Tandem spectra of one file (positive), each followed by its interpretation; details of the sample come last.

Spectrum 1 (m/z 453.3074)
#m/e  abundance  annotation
453.3070  100  precursor
215.1390  97  C10H19N2O3+
70.0658  59  C4H8N+
154.1590  46  C10H20N+
211.1805  44  C12H23N2O+
340.2230  37  C17H30N3O4+
239.1752  36  C13H23N2O2+
195.1492  32  C11H19N2O+
98.0969  19  C6H12N+
223.1439  10  C12H19N2O2+
155.1179  5  C8H15N2O+
169.1337  4  C9H17N2O+
86.0969  3
71.0862  3
What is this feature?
Ion C23H41N4O5+, likely [M+H]+ of C23H40N4O5; structure open. CE 30.

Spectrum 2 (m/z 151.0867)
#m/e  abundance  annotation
151.0866  100  precursor
123.0919  3  C7H11N2+
127.0503  3
83.0609  2  C4H7N2+
81.0453  1  C4H5N2+
69.0341  1  C4H5O+
71.0862  1
95.0609  1  C5H7N2+
What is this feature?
Ion C8H11N2O+, likely [M+H]+ of C8H10N2O; structure open. CE 30.
Structure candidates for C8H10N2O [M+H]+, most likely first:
  3-methyl-6,7-dihydro-5H-imidazo[1,2-a]pyridin-8-one, Cc1cnc2n1CCCC2=O, p=17%
  1-pyrrol-1-ylpyrrolidin-2-one, O=C1CCCN1n1cccc1, p=8%
  2-methyl-1-(1-methylimidazol-2-yl)prop-2-en-1-one, C=C(C)C(=O)c1nccn1C, p=3%
  not listed, p=72%

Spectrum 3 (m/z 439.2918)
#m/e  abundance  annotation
215.1390  100  C10H19N2O3+
439.2913  79  precursor
140.1433  78  C9H18N+
70.0658  68  C4H8N+
197.1648  37  C11H21N2O+
225.1596  34  C12H21N2O2+
84.0813  27  C5H10N+
326.2070  20  C16H28N3O4+
181.1335  18  C10H17N2O+
209.1285  6  C11H17N2O2+
141.1023  5  C7H13N2O+
98.0968  5  C6H12N+
393.2852  3
What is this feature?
Ion C22H39N4O5+, likely [M+H]+ of C22H38N4O5; structure open. Class: Carboxylic acids and derivatives. CE 30.

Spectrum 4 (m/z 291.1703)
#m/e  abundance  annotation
178.0863  100  C10H12NO2+
86.0971  26  C5H12N+
144.1020  24  C7H14NO2+
132.0809  23  C9H10N+
291.1704  15  precursor
120.0810  8  C8H10N+
98.0969  5  C6H12N+
192.1020  4  C11H14NO2+
188.1436  4
Which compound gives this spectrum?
Ion C16H23N2O3+, likely [M+H]+ of C16H22N2O3; structure open. CE 30.
Structure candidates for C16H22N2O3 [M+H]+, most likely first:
  CCC(C)C(N)C(=O)N1Cc2ccccc2CC1C(=O)O, p=17%
  CC(C)CC(N)C(=O)N1Cc2ccccc2CC1C(=O)O, p=12%
  not listed, p=71%

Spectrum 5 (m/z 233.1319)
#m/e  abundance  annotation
156.1019  100  C8H14NO2+
149.0743  61  C5H13N2OS+
85.0654  30  C5H9O+
57.0706  25  C4H9+
233.1317  19  precursor
132.0479  15  C5H10NOS+
114.0916  14  C6H12NO+
102.0376  12  C4H8NS+
72.0450  9  C3H6NO+
78.0378  9  C2H8NS+
131.0638  9  C5H11N2S+
114.0375  4  C5H8NS+
120.0480  3
What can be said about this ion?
Ion C10H21N2O2S+, likely [M+H]+ of C10H20N2O2S; structure open. Class: Carboxylic acids and derivatives. CE 30.
Structure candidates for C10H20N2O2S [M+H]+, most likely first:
  CCC(C)C(=O)NCCC(=O)NCCS (in silico), p=15%
  not listed, p=85%

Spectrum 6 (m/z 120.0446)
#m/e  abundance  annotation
92.0500  100  C6H6N+
120.0446  79  precursor
65.0393  20  C5H5+
What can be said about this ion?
C7H7NO2, seen as [M+H-H2O]+; assigned to 2-Aminobenzoic acid, Nc1ccccc1C(=O)O. CE 30.
Structure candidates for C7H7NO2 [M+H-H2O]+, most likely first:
  2-Aminobenzoic acid, Nc1ccccc1C(=O)O, p=94%
  not listed, p=6%

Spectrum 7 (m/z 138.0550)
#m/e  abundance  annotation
120.0445  100  C7H6NO+
92.0500  7  C6H6N+
Which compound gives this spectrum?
Composition C7H8NO2+; not identified further. CE 30.

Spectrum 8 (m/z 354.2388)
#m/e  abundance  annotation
112.1124  100  C7H14N+
211.1806  65  C12H23N2O+
239.1754  47  C13H23N2O2+
98.0969  36  C6H12N+
116.0709  9  C5H10NO2+
354.2391  6  precursor
183.1860  5  C11H23N2+
86.0970  3
70.0658  3
Which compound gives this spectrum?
Ion C18H32N3O4+, likely [M+H]+ of C18H31N3O4; structure open. CE 30.

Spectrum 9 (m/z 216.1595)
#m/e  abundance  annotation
198.1488  100  C11H20NO2+
158.0600  64
135.1168  24  C10H15+
152.1433  19  C10H18N+
153.1274  13  C10H17O+
69.0705  13  C5H9+
130.0651  10
170.1538  9  C10H20NO+
107.0859  7  C8H11+
97.0652  7  C6H9O+
93.0703  7  C7H9+
70.0657  5  C4H8N+
163.1115  5  C11H15O+
79.0549  4  C6H7+
95.0859  4  C7H11+
111.1171  4  C8H15+
81.0705  4  C6H9+
100.0760  3
What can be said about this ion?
Ion C11H22NO3+, likely [M+H]+ of C11H21NO3; structure open. CE 30.
Structure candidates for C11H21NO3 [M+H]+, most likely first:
  11-amino-11-oxoundecanoic acid, NC(=O)CCCCCCCCCC(=O)O (in silico), p=19%
  11-amino-2-oxoundecanoic acid, NCCCCCCCCCC(=O)C(=O)O, p=3%
  not listed, p=78%

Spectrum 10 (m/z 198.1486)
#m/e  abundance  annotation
135.1168  100  C10H15+
198.1485  99  precursor
69.0705  74  C5H9+
152.1433  68  C10H18N+
153.1274  43  C10H17O+
107.0859  37  C8H11+
93.0704  32  C7H9+
81.0705  25  C6H9+
70.0658  25  C4H8N+
97.0652  24  C6H9O+
170.0795  22
111.1171  22  C8H15+
170.1542  20  C10H20NO+
95.0860  19  C7H11+
72.0814  18  C4H10N+
67.0549  18  C5H7+
100.0762  18  C5H10NO+
79.0549  18  C6H7+
What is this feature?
Composition C11H20NO2+; not identified further. CE 30.
Structure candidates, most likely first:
  azacyclododecane-2,12-dione, O=C1CCCCCCCCCC(=O)N1 as [M+H]+, p=9%
  11-amino-11-oxoundecanoic acid, NC(=O)CCCCCCCCCC(=O)O as [M+H-H2O]+ (in silico), p=3%
  not listed, p=88%

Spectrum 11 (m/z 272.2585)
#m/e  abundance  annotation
254.2479  100  C16H32NO+
272.2585  45  precursor
100.0762  18  C5H10NO+
86.0607  10  C4H8NO+
57.0707  4
Best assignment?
Ion C16H34NO2+, likely [M+H]+ of C16H33NO2; structure open. CE 30.
Structure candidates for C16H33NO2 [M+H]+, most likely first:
  CCCCCCCCCCCCN1CCOC(O)C1 (in silico), p=11%
  not listed, p=89%

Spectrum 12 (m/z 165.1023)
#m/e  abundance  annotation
165.1023  100  precursor
123.0919  8  C7H11N2+
147.0917  7  C9H11N2+
95.0609  6  C5H7N2+
109.0764  3  C6H9N2+
71.0862  1  C5H11+
137.1076  1  C8H13N2+
57.0706  1  C4H9+
122.0839  1
147.0634  1
Best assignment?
Composition C9H13N2O+; not identified further. CE 30.

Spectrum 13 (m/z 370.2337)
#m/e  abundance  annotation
70.0658  100  C4H8N+
229.1546  59  C11H21N2O3+
86.0970  46  C5H12N+
116.0708  33  C5H10NO2+
239.1387  12  C12H19N2O3+
215.1393  9  C10H19N2O3+
255.1701  8  C13H23N2O3+
114.0916  6  C6H12NO+
72.0814  4  C4H10N+
What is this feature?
Ion C18H32N3O5+, likely [M+H]+ of C18H31N3O5; structure open. Class: Carboxylic acids and derivatives. CE 30.

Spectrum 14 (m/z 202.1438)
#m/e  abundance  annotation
184.1332  100  C10H18NO2+
121.1013  44  C9H13+
139.1117  41  C9H15O+
142.0862  26  C7H12NO2+
175.0865  21
138.1278  19  C9H16N+
160.0958  17
149.0961  17  C10H13O+
156.1382  17  C9H18NO+
158.0601  16
93.0704  14  C7H9+
71.0498  14  C4H7O+
97.1017  13  C7H13+
69.0705  13  C5H9+
81.0705  12  C6H9+
130.0652  12
131.0686  10
107.0857  8  C8H11+
Identity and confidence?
Composition C10H20NO3+; not identified further. This ion alone may not settle the call. CE 30.

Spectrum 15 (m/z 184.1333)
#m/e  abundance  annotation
121.1013  100  C9H13+
184.1331  75  precursor
139.1117  59  C9H15O+
138.1277  53  C9H16N+
93.0704  51  C7H9+
69.0705  50  C5H9+
97.1016  48  C7H13+
81.0704  37  C6H9+
156.1382  24  C9H18NO+
97.0652  21  C6H9O+
79.0548  21  C6H7+
95.0860  19  C7H11+
149.0961  19  C10H13O+
107.0858  19  C8H11+
100.0761  17  C5H10NO+
55.0549  16  C4H7+
111.1171  15  C8H15+
67.0549  13  C5H7+
Annotation?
Composition C10H18NO2+; not identified further. Co-elutes with scan 14, which gives this ion as a fragment: possibly formed in the source. CE 30.

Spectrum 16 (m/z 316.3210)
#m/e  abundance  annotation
316.3208  100  precursor
106.0867  8
88.0762  6
298.3099  4  C19H40NO+
57.0706  3  C4H9+
70.0658  3
71.0861  2  C5H11+
102.0917  1
85.1017  1  C6H13+
79.0788  1
79.0811  1
311.7453  1
72.0424  1
222.9683  1
121.0974  1
Identity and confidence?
Composition C19H42NO2+; not identified further. CE 30.

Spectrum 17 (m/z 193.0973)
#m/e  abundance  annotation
175.0865  100  C10H11N2O+
193.0971  26  precursor
157.0760  6  C10H9N2+
Best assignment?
Ion C10H13N2O2+, likely [M+H]+ of C10H12N2O2; structure open. CE 30.

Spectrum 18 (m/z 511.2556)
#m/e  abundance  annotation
255.1127  100  C15H15N2O2+
227.1178  89  C14H15N2O+
283.1076  55  C16H15N2O3+
70.0658  33  C4H8N+
130.0652  21  C9H8N+
380.1603  20  C21H22N3O4+
229.1544  16  C11H21N2O3+
Which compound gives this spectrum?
Ion C27H35N4O6+, likely [M+H]+ of C27H34N4O6; structure open. CE 30.

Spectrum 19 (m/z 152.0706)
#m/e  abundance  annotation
110.0603  100  C6H8NO+
83.0497  53  C5H7O+
82.0657  41  C5H8N+
152.0706  24  precursor
Annotation?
Composition C8H10NO2+; not identified further. CE 30.
Structure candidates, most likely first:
  CC(=O)NCc1ccc(CO)o1 as [M+H-H2O]+ (in silico), p=16%
  N-[(E)-2-(furan-2-yl)ethenyl]acetamide, CC(=O)NC=Cc1ccco1 as [M+H]+, p=8%
  N-[(E)-2-(furan-3-yl)ethenyl]acetamide, CC(=O)NC=Cc1ccoc1 as [M+H]+, p=4%
  not listed, p=72%

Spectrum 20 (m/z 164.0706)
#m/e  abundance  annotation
164.0705  100  precursor
146.0599  4  C9H8NO+
136.0757  2  C8H10NO+
118.0653  2  C8H8N+
108.0447  1  C6H6NO+
149.0473  1  C8H7NO2+•
147.0915  1
Best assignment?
Ion C9H10NO2+, likely [M+H]+ of C9H9NO2; structure open. CE 30.

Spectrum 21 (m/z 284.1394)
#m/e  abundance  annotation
130.0652  100  C9H8N+ indolylmethyl (quinolinium)
284.1391  33  precursor
170.0600  10  C11H8NO+
132.0808  7  C9H10N+
What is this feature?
[M+H]+, C16H17N3O2, O=C1NC(Cc2c[nH]c3ccccc23)C(=O)N2CCCC12, cyclo(L-Trp-L-Pro) [level 2]. Class: Organic acids and derivatives / Carboxylic acids and derivatives. CE 30.

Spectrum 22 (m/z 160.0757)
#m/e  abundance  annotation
160.0756  100  precursor
132.0808  8  C9H10N+
130.0651  2  C9H8N+
115.0543  1  C9H7+
Which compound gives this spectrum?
Ion C10H10NO+, likely [M+H]+ of C10H9NO; structure open. CE 30.
Structure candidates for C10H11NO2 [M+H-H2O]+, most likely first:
  5-Hydroxytryptophol, OCCc1c[nH]c2ccc(O)cc12, p=11%
  not listed, p=89%

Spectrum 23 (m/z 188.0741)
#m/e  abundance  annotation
170.0634  100  C8H12NOS+
170.1175  21
140.0529  11  C7H10NS+
188.0740  11  precursor
125.0963  9  C8H13O+
107.0859  8  C8H11+
97.1017  8  C7H13+
152.0529  6  C8H10NS+
135.0805  6
83.0861  5  C6H11+
142.1227  5
153.0910  5
139.0451  3
124.1123  3
55.0550  3
99.0267  3
Annotation?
Ion C8H14NO2S+, likely [M+H]+ of C8H13NO2S; structure open. CE 30.

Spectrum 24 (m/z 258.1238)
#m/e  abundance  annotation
258.1236  100  precursor
120.0809  42  C8H10N+
230.1287  38  C13H16N3O+
186.0913  10  C12H12NO+
213.1022  7  C13H13N2O+
84.0450  7  C4H6NO+
147.0917  4  C9H11N2+
111.0555  3  C5H7N2O+
175.0865  3  C10H11N2O+
98.0604  3  C5H8NO+
91.0548  3  C7H7+
167.0689  3
86.0970  3
83.0609  2  C4H7N2+
75.0559  2  C2H7N2O+
156.1023  2
99.0637  2
171.0919  2
Which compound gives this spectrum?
Composition C14H16N3O2+; not identified further. Class: Carboxylic acids and derivatives. CE 30.

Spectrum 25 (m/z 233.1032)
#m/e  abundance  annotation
233.1034  100  precursor
108.0559  74  C5H6N3+
118.0864  38
205.1083  37  C10H13N4O+
116.0708  35  C5H10NO2+
88.0221  23
72.0814  13
136.0505  12  C6H6N3O+
187.0897  12
70.0657  11  C4H8N+
154.0611  10  C6H8N3O2+
160.0710  10
177.1133  6
215.0930  6  C11H11N4O+
159.0623  5
88.0762  3
158.0597  3
188.0821  2
What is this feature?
Ion C11H13N4O2+, likely [M+H]+ of C11H12N4O2; structure open. CE 30.
Structure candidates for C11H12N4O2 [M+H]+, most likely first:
  O=C1NC(=Cc2cnc[nH]2)C(=O)N2CCCC12 (in silico), p=18%
  CC(C)=c1[nH]c(=O)c(=Cc2cnc[nH]2)[nH]c1=O (in silico), p=3%
  not listed, p=79%

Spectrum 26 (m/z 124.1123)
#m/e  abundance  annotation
124.1122  100  precursor
79.0549  46  C6H7+
107.0859  22  C8H11+
82.0657  17  C5H8N+
67.0549  15  C5H7+
81.0704  13  C6H9+
55.0550  8  C4H7+
58.0658  7  C3H8N+
96.0812  6  C6H10N+
97.0765  6
83.0861  6  C6H11+
83.0735  5
106.0656  4
91.0548  4
56.0503  3  C3H6N+
97.1016  3  C7H13+
105.0703  3
109.0888  2
What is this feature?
Composition C8H14N+; not identified further. CE 30.

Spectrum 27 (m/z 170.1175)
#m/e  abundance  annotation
97.1016  100  C7H13+
125.0962  81  C8H13O+
107.0859  79  C8H11+
83.0861  71  C6H11+
55.0549  52  C4H7+
170.1175  47  precursor
79.0548  43  C6H7+
124.1123  39  C8H14N+
135.0805  36  C9H11O+
67.0549  27  C5H7+
142.1227  24  C8H16NO+
93.0704  17  C7H9+
153.0910  15  C9H13O2+
81.0705  15  C6H9+
100.1125  14  C6H14N+
86.0606  13  C4H8NO+
57.0706  12  C4H9+
109.1015  10  C8H13+
Annotation?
Composition C9H16NO2+; not identified further. May be an in-source fragment. CE 30.

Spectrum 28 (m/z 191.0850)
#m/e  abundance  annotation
114.0552  100  C5H8NO2+
120.0479  75  C4H10NOS+
103.0215  70  C4H7OS+
149.0743  52  C5H13N2OS+
191.0849  51  precursor
72.0450  29  C3H6NO+
102.0375  22  C4H8NS+
78.0378  21  C2H8NS+
132.0478  18  C5H10NOS+
114.0374  15  C5H8NS+
174.0583  14  C7H12NO2S+
131.0639  13  C5H11N2S+
173.0708  6
61.0113  4
120.0809  3
60.0450  3
121.0843  3
Identity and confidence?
Composition C7H15N2O2S+; not identified further. Class: Carboxylic acids and derivatives. CE 30.

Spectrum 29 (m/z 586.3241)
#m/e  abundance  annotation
360.1914  100  C19H26N3O4+
70.0658  93  C4H8N+
263.1388  47  C14H19N2O3+
72.0814  14  C4H10N+
324.1913  6  C16H26N3O4+
126.0551  5  C6H8NO2+
229.1545  4  C11H21N2O3+
195.1127  4
98.0605  3
Identity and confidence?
Ion C30H44N5O7+, likely [M+H]+ of C30H43N5O7; structure open. Class: Polypeptides. CE 30.
